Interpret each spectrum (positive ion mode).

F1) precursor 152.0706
Mz 75.873 h 0.03
Mz 79.055 h 0.05 id C6H7+ (C2H3NO2 lost)
Mz 96.044 h 0.05 id C5H6NO+ (C3H4O lost)
Mz 106.059 h 0.03
Mz 106.065 h 0.22 id C7H8N+ (CH2O2 lost)
Mz 107.960 h 0.13
Mz 124.076 h 0.08 id C7H10NO+ (CO lost)
Mz 134.060 h 0.92 id C8H8NO+ (H2O lost)
Mz 152.070 h 1.00 id C8H10NO2+ precursor
Interpretation: Likely formula C8H9NO2 ([M+H]+, ion C8H10NO2+). Elutes at 293 s.

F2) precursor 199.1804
Mz 69.070 h 0.02
Mz 72.045 h 0.07 id C3H6NO+
Mz 74.097 h 1.00 id C4H12N+
Mz 83.086 h 0.06 id C6H11+
Mz 84.960 h 0.03
Mz 85.098 h 0.01
Mz 89.873 h 0.01
Mz 100.076 h 0.31 id C5H10NO+ (C6H13N lost)
Mz 110.099 h 0.01
Mz 117.102 h 0.02
Mz 153.090 h 0.02
Mz 163.135 h 0.01
Mz 192.818 h 0.01
Mz 199.180 h 0.24 id C11H23N2O+ precursor
Interpretation: Likely formula C11H22N2O ([M+H]+, ion C11H23N2O+). Likely class: Organic carbonic acids and derivatives. Elutes at 294 s.
Possible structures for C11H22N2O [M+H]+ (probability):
3-cyclohexyl-1,1-diethylurea, CCN(CC)C(=O)NC1CCCCC1 (20%)
not listed (80%)

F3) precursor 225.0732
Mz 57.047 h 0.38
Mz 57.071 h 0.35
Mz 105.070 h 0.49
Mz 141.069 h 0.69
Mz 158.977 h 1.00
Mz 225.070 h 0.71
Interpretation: Unknown. Elutes at 294 s.

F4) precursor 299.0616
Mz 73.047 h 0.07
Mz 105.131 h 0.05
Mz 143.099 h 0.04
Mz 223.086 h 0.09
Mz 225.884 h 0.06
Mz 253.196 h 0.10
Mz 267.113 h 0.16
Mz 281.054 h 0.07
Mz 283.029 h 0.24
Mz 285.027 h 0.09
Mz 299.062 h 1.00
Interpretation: Not annotated. Elutes at 296 s.

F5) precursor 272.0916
Mz 53.033 h 0.04
Mz 80.050 h 0.04 id C5H6N+
Mz 93.910 h 0.04
Mz 138.054 h 0.04
Mz 181.065 h 0.15 id C13H9O+ (C2H5NO3 lost)
Mz 198.091 h 1.00 id C13H12NO+ (C2H2O3 lost)
Mz 222.775 h 0.09
Mz 226.086 h 0.39 id C14H12NO2+ (CH2O2 lost)
Mz 244.097 h 0.79 id C14H14NO3+ (CO lost)
Interpretation: Composition C15H14NO4+; not identified further. Likely class: Carboxylic acids and derivatives. Elutes at 296 s.
Possible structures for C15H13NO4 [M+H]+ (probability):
O=Cc1ccc2n1C(Cc1ccc(O)cc1)C(=O)OC2 (12%)
not listed (88%)

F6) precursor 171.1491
Mz 53.940 h 0.01
Mz 55.055 h 0.10 id C4H7+
Mz 70.942 h 0.02
Mz 72.045 h 0.96 id C3H6NO+ (C6H13N lost)
Mz 83.086 h 0.26 id C6H11+ (C3H8N2O lost)
Mz 88.953 h 0.03
Mz 89.071 h 1.00 id C3H9N2O+ (C6H10 lost)
Mz 147.966 h 0.02
Mz 148.977 h 0.02
Mz 171.149 h 0.84 id C9H19N2O+ precursor
Interpretation: Likely formula C9H18N2O ([M+H]+, ion C9H19N2O+). Elutes at 298 s.
Possible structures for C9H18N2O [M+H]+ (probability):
3-Cyclohexyl-1,1-dimethylurea, CN(C)C(=O)NC1CCCCC1 (28%)
not listed (72%)

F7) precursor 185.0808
Mz 56.965 h 0.04
Mz 79.055 h 0.26 id C6H7+
Mz 80.966 h 0.04
Mz 81.070 h 1.00 id C6H9+
Mz 88.880 h 0.04
Mz 97.065 h 0.15 id C6H9O+ (C3H4O3 lost)
Mz 107.050 h 0.05 id C7H7O+ (C2H6O3 lost)
Mz 125.060 h 0.87 id C7H9O2+ (C2H4O2 lost)
Mz 143.071 h 0.19 id C7H11O3+ (C2H2O lost)
Mz 150.989 h 0.05
Mz 167.015 h 0.06
Mz 185.082 h 0.05 id C9H13O4+ precursor
Interpretation: Likely formula C9H12O4 ([M+H]+, ion C9H13O4+). Elutes at 299 s.
Possible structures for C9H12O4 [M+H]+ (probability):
COC(=O)C1CCC2CC1C(=O)O2 (7%)
methyl 2-oxo-2-(2-oxocyclohexyl)acetate, COC(=O)C(=O)C1CCCCC1=O (4%)
(3-oxo-2-oxabicyclo[2.2.2]octan-6-yl) acetate, CC(=O)OC1CC2CCC1OC2=O (4%)
(7-oxo-6-oxabicyclo[3.2.1]octan-4-yl) acetate, CC(=O)OC1CCC2CC1OC2=O (4%)
not listed (81%)

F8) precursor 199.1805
Mz 55.055 h 0.04 id C4H7+
Mz 57.070 h 0.01
Mz 65.027 h 0.01
Mz 69.071 h 0.01
Mz 72.045 h 0.07 id C3H6NO+
Mz 72.049 h 0.01
Mz 74.097 h 1.00 id C4H12N+
Mz 83.086 h 0.07 id C6H11+
Mz 84.960 h 0.02
Mz 100.076 h 0.32 id C5H10NO+ (C6H13N lost)
Mz 102.970 h 0.01
Mz 125.059 h 0.01
Mz 199.180 h 0.21 id C11H23N2O+ precursor
Interpretation: Likely formula C11H22N2O ([M+H]+, ion C11H23N2O+). Likely class: Organic carbonic acids and derivatives. Elutes at 300 s.
Possible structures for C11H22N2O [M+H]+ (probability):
3-cyclohexyl-1,1-diethylurea, CCN(CC)C(=O)NC1CCCCC1 (20%)
not listed (80%)

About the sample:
Organism or sample type: Botrytis cinerea
Acquired on: Q Exactive HF
Treatment: monoculture
Method: native metabolomics, Q Exactive HF
Data set: 20220712- Native metabolomics
Keywords: Interaction, soil, antagonism
